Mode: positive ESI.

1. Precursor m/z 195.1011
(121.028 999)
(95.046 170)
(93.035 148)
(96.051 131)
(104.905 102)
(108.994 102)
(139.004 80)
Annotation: Ion C11H15O3+, likely [M+H]+ of C11H14O3; structure open. Estimated probability 0.97. RT 5.6 min.
Possible structures for C11H14O3 [M+H]+ (probability): Isobutyl salicylate, CC(C)COC(=O)c1ccccc1O, p=30% | Butyl salicylate, CCCCOC(=O)c1ccccc1O, p=7% | not listed, p=63%
Assigned peaks: 93.035 C6H5O+ | 121.028 C7H5O2+ (loss of C4H10O)

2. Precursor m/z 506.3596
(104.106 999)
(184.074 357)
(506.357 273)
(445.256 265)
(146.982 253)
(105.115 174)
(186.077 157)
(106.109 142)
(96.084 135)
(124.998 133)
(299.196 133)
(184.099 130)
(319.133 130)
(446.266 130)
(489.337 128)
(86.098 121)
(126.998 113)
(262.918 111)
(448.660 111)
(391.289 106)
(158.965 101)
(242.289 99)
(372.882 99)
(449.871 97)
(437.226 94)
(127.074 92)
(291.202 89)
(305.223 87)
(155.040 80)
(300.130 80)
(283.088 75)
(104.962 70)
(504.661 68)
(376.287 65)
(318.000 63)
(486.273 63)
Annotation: The ion is C26H53NO6P+. Likely class: Glycerophospholipids. Estimated probability 0.94. RT 6.3 min.
Assigned peaks: 104.106 C5H14NO+ | 124.998 C2H6O4P+ | 127.074 C7H11O2+ | 146.982 C4H4O4P+ | 299.196 C13H32O5P+ | 305.223 C16H34O3P+ | 376.287 C23H38NO3+ | 489.337 C26H50O6P+ (loss of NH3) | 506.357 C26H53NO6P+ precursor

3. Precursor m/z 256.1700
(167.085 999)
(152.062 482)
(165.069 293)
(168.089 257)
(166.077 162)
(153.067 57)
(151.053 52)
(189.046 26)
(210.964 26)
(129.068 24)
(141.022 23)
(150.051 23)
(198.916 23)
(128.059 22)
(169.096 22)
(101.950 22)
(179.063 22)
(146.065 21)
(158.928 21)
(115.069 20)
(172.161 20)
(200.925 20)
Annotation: The ion is C17H22NO+. Estimated probability 1.00. RT 4.1 min.
Assigned peaks: 167.085 C13H11+ (loss of C4H11NO)

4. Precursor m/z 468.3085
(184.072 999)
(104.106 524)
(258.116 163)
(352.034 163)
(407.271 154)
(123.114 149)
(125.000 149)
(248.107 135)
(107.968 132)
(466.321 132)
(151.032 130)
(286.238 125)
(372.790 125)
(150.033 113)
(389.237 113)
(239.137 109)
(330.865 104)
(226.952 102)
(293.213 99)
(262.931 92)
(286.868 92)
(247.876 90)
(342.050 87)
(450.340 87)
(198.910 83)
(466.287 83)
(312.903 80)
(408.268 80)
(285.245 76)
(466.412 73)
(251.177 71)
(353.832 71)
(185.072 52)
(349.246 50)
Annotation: The ion is C22H47NO7P+. Estimated probability 1.00. RT 5.7 min.
Assigned peaks: 104.106 C5H14NO+ | 125.000 C2H6O4P+ | 184.072 C5H15NO4P+ | 286.238 C16H32NO3+ | 349.246 C18H38O4P+

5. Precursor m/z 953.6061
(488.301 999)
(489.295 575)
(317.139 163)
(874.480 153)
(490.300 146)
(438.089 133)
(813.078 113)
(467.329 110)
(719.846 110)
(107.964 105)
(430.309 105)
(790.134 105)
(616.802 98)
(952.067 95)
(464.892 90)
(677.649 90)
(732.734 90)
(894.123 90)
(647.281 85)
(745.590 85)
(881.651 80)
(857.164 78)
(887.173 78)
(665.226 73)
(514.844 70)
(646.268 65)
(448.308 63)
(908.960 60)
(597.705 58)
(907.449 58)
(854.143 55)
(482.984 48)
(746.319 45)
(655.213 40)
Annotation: The ion is C52H86N2NaO12+. Estimated probability 0.94. RT 4.7 min.
Assigned peaks: 448.308 C26H42NO5+

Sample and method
Study organism: Scleractinia
MS platform: maXis
Preparation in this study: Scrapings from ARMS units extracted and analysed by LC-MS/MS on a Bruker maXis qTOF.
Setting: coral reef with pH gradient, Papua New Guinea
Material: ARMS unit scrapings
Method: maXis qTOF LC-MS
Data set: Papua New Guinea pH gradient ARMS
